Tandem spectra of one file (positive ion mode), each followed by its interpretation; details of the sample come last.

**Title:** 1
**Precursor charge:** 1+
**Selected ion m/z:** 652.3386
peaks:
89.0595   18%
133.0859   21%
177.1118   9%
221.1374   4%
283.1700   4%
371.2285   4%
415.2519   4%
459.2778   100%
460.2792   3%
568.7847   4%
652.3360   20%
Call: C26H54NO17+; most likely C26H50O17 as [M+NH4]+. No structure assigned.
Chance of each structure for C26H50O17 [M+NH4]+: O=C(O)C1OC(OCCOCCOCCOCCOCCOCCOCCOCCOCCOCCO)C(O)C(O)C1O (in silico), p=0.18; other, p=0.82
Fragment ions: 89.0595: C4H9O2+; 133.0859: C6H13O3+; 177.1118: C8H17O4+; 459.2778: C20H43O11+; 652.3360: precursor

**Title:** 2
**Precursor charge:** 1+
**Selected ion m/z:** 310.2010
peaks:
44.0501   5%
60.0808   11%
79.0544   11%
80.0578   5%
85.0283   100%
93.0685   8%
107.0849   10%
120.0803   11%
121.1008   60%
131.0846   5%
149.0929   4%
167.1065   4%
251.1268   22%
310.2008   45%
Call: Fragments are those of a acylcarnitine. Mass fits CAR 10:3, C17H27NO4, as [M+H]+.
Fragment ions: 44.0501: C2H6N+; 60.0808: C3H10N+; 79.0544: C6H7+; 85.0283: C4H5O2+; 107.0849: C8H11+; 120.0803: C8H10N+; 121.1008: C9H13+; 131.0846: C10H11+; 167.1065: C10H15O2+; 251.1268: C14H19O4+; 310.2008: precursor

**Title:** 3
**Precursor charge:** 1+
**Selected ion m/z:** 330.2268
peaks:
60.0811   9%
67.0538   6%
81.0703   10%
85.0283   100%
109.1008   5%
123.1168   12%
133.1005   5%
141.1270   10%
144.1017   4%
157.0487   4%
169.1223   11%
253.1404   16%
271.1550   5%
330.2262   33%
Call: Level 3: CAR 10:1;O | C17H31NO5 | [M+H]+.
Fragment ions: 60.0811: C3H10N+; 67.0538: C5H7+; 81.0703: C6H9+; 85.0283: C4H5O2+; 109.1008: C8H13+; 123.1168: C9H15+; 133.1005: C10H13+; 141.1270: C9H17O+; 144.1017: C7H14NO2+; 157.0487: C7H9O4+; 169.1223: C10H17O2+; 330.2262: precursor

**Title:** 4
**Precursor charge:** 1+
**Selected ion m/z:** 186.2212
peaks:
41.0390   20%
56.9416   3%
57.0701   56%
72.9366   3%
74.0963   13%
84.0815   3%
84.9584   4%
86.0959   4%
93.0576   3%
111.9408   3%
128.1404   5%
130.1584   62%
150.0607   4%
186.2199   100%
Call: Ion formula C12H28N+; adduct and structure open.
Fragment ions: 41.0390: C3H5+; 57.0701: C4H9+; 74.0963: C4H12N+; 86.0959: C5H12N+; 130.1584: C8H20N+; 186.2199: precursor

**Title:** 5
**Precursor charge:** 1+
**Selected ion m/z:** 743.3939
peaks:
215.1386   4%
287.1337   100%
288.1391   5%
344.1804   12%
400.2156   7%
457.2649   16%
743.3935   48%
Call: C32H55N8O12+; most likely C32H54N8O12 as [M+H]+. No structure assigned.
Fragment ions: 344.1804: C15H26N3O6+; 743.3935: precursor

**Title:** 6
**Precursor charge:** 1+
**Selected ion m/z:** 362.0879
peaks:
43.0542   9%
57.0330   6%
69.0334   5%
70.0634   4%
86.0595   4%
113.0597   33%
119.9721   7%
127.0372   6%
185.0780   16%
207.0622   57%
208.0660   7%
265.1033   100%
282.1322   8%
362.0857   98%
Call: C12H21NO8S, [M+Na]+: topiramate or an isomer (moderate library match). CC1(C)OC2COC3(COS(N)(=O)=O)OC(C)(C)OC3C2O1. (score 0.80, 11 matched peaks).
Fragment ions: 113.0597: C6H9O2+; 127.0372: C4H8NaO3+; 185.0780: C7H14NaO4+; 207.0622: C9H12NaO4+; 265.1033: C12H18NaO5+; 362.0857: precursor

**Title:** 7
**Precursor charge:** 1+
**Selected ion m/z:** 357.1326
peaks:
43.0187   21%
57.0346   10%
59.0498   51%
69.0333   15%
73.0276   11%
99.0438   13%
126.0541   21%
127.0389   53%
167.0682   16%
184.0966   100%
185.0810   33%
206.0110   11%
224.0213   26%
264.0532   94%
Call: Formula C12H21NO8S, ion [M+NH4]+. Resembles topiramate (CC1(C)OC2COC3(COS(N)(=O)=O)OC(C)(C)OC3C2O1) but not peak for peak; possibly an isomer.
Fragment ions: 59.0498: C3H7O+; 69.0333: C4H5O+; 73.0276: C3H5O2+; 99.0438: C5H7O2+; 126.0541: C6H8NO2+; 127.0389: C6H7O3+; 184.0966: C9H14NO3+; 185.0810: C9H13O4+; 224.0213: C6H10NO6S+; 264.0532: C9H14NO6S+

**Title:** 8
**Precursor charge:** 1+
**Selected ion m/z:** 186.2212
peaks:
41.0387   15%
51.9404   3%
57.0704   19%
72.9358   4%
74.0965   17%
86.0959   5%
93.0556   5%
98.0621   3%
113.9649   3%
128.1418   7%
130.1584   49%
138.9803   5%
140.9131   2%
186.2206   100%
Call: Ion formula C12H28N+; adduct and structure open.
Fragment ions: 41.0387: C3H5+; 57.0704: C4H9+; 74.0965: C4H12N+; 86.0959: C5H12N+; 130.1584: C8H20N+; 186.2206: precursor

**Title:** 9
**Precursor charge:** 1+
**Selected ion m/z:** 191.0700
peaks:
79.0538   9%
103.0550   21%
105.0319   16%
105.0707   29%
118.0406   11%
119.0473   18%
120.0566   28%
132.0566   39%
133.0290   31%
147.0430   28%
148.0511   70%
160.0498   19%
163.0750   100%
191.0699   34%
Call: Putatively 3,4-Dimethoxycinnamic acid (C11H12O4, [M+H-H2O]+): COc1ccc(C=CC(=O)O)cc1OC.
Fragment ions: 79.0538: C6H7+; 103.0550: C8H7+; 118.0406: C8H6O+•; 120.0566: C8H8O+•; 132.0566: C9H8O+•; 133.0290: C8H5O2+; 147.0430: C9H7O2+ coumaroyl acylium; 148.0511: C9H8O2+•; 163.0750: C10H11O2+; 191.0699: precursor

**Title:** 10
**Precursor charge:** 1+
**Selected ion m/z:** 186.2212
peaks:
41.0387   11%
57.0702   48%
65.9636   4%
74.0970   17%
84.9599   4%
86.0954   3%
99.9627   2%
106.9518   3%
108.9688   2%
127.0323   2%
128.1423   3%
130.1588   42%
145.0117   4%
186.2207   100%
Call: Ion formula C12H28N+; adduct and structure open.
Fragment ions: 41.0387: C3H5+; 57.0702: C4H9+; 74.0970: C4H12N+; 86.0954: C5H12N+; 128.1423: C8H18N+; 130.1588: C8H20N+; 186.2207: precursor

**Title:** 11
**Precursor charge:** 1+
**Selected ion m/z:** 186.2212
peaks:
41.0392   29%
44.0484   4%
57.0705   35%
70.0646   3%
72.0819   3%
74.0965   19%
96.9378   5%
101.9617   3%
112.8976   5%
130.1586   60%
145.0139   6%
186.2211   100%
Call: Ion formula C12H28N+; adduct and structure open.
Fragment ions: 41.0392: C3H5+; 44.0484: C2H6N+; 57.0705: C4H9+; 74.0965: C4H12N+; 130.1586: C8H20N+; 186.2211: precursor

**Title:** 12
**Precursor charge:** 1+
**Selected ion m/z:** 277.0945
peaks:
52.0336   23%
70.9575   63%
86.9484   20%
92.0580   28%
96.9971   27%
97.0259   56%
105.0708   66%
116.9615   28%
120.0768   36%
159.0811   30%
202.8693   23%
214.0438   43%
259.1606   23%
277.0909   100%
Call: Unassigned.

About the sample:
Source: Homo sapiens
MS platform: 6545 Q-TOF LC/MS
Project: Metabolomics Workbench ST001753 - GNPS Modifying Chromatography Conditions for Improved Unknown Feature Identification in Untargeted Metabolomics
